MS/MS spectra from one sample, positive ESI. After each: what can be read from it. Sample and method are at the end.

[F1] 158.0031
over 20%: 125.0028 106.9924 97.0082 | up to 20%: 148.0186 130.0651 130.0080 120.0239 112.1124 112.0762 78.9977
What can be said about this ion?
Unassigned. Retention time: 5.7 min.

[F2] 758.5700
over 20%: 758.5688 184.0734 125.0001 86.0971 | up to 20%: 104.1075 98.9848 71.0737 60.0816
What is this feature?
Lipid: PC 34:2 (C42H80NO8P, [M+H]+). Retention time: 5.6 min.

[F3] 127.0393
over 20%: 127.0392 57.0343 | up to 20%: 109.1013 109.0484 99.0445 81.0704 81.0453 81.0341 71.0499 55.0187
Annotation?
Ion formula C6H7O3+; adduct and structure open. (p = 1.00). Retention time: 5.8 min.

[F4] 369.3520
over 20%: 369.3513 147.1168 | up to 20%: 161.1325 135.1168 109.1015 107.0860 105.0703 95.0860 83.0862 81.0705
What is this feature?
Ion formula C27H45+; adduct and structure open. Class: Steroids and steroid derivatives. (p = 1.00). Retention time: 5.6 min.
Structure candidates, most likely first: Cholestan-3-One, CC(C)CCCC(C)C1CCC2C3CCC4CC(=O)CCC4(C)C3CCC12C as [M+H-H2O]+ 18%; 5-beta-cholestan-3-beta,6-beta-diol, CC(C)CCCC(C)C1CCC2C3CC(O)C4CC(O)CCC4(C)C3CCC12C as [M+H-2H2O]+ 7%; 5beta-cholestane-3alpha,7alpha-diol, CC(C)CCCC(C)C1CCC2C3C(O)CC4CC(O)CCC4(C)C3CCC12C as [M+H-2H2O]+ 6%; 5alpha-Hydroxycholesterol, CC(C)CCCC(C)C1CCC2C3CCC4(O)CC(O)CCC4(C)C3CCC12C as [M+H-2H2O]+ 6%; CC(C)CCCC(C)C1CCC2C3CCC4CC(O)CC(O)C4(C)C3CCC12C as [M+H-2H2O]+ 5%; something else 58%

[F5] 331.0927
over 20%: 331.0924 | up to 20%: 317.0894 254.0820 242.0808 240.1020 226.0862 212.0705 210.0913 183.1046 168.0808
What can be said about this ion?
Unknown. Retention time: 5.8 min.

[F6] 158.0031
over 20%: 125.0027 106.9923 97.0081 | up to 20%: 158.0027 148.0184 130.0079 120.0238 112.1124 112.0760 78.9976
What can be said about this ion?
Not annotated. Retention time: 5.8 min.

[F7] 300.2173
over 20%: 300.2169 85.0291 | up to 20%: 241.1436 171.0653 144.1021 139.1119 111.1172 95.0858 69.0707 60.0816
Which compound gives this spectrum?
[M+H]+ of CAR 9:1, C16H29NO4 (rule-based lipid annotation). Double-bond position and branching are not determined. Retention time: 5.7 min.

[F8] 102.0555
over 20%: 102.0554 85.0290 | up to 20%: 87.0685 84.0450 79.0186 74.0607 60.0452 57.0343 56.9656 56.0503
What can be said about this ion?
Ion formula C4H8NO2+; adduct and structure open. (p = 0.92). Retention time: 5.8 min.

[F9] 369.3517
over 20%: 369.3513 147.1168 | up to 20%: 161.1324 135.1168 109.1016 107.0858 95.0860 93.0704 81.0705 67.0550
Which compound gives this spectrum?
Ion formula C27H45+; adduct and structure open. Class: Steroids and steroid derivatives. (p = 1.00). Retention time: 5.8 min.
Structure candidates, most likely first: Cholestan-3-One, CC(C)CCCC(C)C1CCC2C3CCC4CC(=O)CCC4(C)C3CCC12C as [M+H-H2O]+ 18%; 5-beta-cholestan-3-beta,6-beta-diol, CC(C)CCCC(C)C1CCC2C3CC(O)C4CC(O)CCC4(C)C3CCC12C as [M+H-2H2O]+ 7%; 5beta-cholestane-3alpha,7alpha-diol, CC(C)CCCC(C)C1CCC2C3C(O)CC4CC(O)CCC4(C)C3CCC12C as [M+H-2H2O]+ 6%; 5alpha-Hydroxycholesterol, CC(C)CCCC(C)C1CCC2C3CCC4(O)CC(O)CCC4(C)C3CCC12C as [M+H-2H2O]+ 6%; CC(C)CCCC(C)C1CCC2C3CCC4CC(O)CC(O)C4(C)C3CCC12C as [M+H-2H2O]+ 5%; something else 58%

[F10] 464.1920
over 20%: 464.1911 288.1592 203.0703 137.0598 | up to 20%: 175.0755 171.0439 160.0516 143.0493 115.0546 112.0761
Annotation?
Ion formula C23H30NO9+; adduct and structure open. Class: Organooxygen compounds. (p = 1.00). Retention time: 5.8 min.

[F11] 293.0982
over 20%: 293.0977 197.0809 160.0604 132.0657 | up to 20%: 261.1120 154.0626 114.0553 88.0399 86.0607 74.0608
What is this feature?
Main product ions: 160.0604 C6H10NO4+, 132.0657 C5H10NO3+, 86.0607 C4H8NO+. C10H16N2O8, seen as [M+H]+; assigned to EDTA, O=C(O)CN(CCN(CC(=O)O)CC(=O)O)CC(=O)O. Class: Carboxylic acids and derivatives. (p = 0.90). Retention time: 5.5 min.
Structure candidates for C10H16N2O8 [M+H]+, most likely first: EDTA, O=C(O)CN(CCN(CC(=O)O)CC(=O)O)CC(=O)O 90%; something else 10%

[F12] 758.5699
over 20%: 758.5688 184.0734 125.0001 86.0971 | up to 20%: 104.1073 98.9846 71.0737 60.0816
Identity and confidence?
Fragments are those of a phosphatidylcholine. Mass fits PC 34:2, C42H80NO8P, as [M+H]+. Retention time: 5.7 min.

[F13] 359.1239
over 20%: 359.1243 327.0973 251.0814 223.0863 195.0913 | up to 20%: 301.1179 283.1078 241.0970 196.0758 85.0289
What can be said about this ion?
No confident match or formula. Retention time: 5.5 min.

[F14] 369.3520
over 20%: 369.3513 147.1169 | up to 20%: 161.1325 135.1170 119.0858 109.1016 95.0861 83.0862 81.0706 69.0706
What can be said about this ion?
Peaks explained: 161.1325 C12H17+, 147.1169 C11H15+, 135.1170 C10H15+, 109.1016 C8H13+, 95.0861 C7H11+, 81.0706 C6H9+. Ion formula C27H45+; adduct and structure open. (p = 1.00). Retention time: 5.5 min.
Structure candidates, most likely first: Cholestan-3-One, CC(C)CCCC(C)C1CCC2C3CCC4CC(=O)CCC4(C)C3CCC12C as [M+H-H2O]+ 18%; 5-beta-cholestan-3-beta,6-beta-diol, CC(C)CCCC(C)C1CCC2C3CC(O)C4CC(O)CCC4(C)C3CCC12C as [M+H-2H2O]+ 7%; 5beta-cholestane-3alpha,7alpha-diol, CC(C)CCCC(C)C1CCC2C3C(O)CC4CC(O)CCC4(C)C3CCC12C as [M+H-2H2O]+ 6%; 5alpha-Hydroxycholesterol, CC(C)CCCC(C)C1CCC2C3CCC4(O)CC(O)CCC4(C)C3CCC12C as [M+H-2H2O]+ 6%; CC(C)CCCC(C)C1CCC2C3CCC4CC(O)CC(O)C4(C)C3CCC12C as [M+H-2H2O]+ 5%; something else 58%

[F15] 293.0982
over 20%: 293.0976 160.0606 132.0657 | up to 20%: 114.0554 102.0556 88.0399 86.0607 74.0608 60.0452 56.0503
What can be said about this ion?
Neutral formula C10H16N2O8 ([M+H]+); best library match EDTA, SMILES O=C(O)CN(CCN(CC(=O)O)CC(=O)O)CC(=O)O. Retention time: 5.7 min.

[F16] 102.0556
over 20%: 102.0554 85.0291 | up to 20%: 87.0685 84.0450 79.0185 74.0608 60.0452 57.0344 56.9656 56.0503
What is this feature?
Assigned ions: 85.0291 C4H5O2+, 84.0450 C4H6NO+, 57.0344 C3H5O+. Ion formula C4H8NO2+; adduct and structure open. (p = 0.92). Retention time: 5.7 min.

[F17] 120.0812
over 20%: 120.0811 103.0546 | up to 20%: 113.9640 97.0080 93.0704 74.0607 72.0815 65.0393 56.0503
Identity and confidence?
Ion formula C8H10N+; adduct and structure open. (p = 1.00). Retention time: 5.5 min.

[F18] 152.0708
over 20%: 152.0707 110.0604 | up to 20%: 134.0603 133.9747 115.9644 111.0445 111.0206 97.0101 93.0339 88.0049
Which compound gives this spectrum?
C8H9NO2, seen as [M+H]+; assigned to Acetaminophen, CC(=O)Nc1ccc(O)cc1. (p = 0.96). Retention time: 5.8 min.
Structure candidates for C8H9NO2 [M+H]+, most likely first: Acetaminophen, CC(=O)Nc1ccc(O)cc1 96%; something else 4%

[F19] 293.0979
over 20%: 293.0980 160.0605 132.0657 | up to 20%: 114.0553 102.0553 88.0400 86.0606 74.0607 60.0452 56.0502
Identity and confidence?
[M+H]+, C10H16N2O8, O=C(O)CN(CCN(CC(=O)O)CC(=O)O)CC(=O)O, EDTA [level 2]. Retention time: 5.8 min.

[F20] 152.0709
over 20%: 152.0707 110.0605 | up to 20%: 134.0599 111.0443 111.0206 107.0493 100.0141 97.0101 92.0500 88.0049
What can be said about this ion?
C8H9NO2, seen as [M+H]+; assigned to Acetaminophen, CC(=O)Nc1ccc(O)cc1. (p = 0.95). Retention time: 5.6 min.
Structure candidates for C8H9NO2 [M+H]+, most likely first: Acetaminophen, CC(=O)Nc1ccc(O)cc1 95%; something else 5%

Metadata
Sample origin: Homo sapiens
Study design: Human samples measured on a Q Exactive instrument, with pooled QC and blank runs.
Method: Q Exactive
Title: data grenoble-08-06-2020-blabla
Keywords: chu
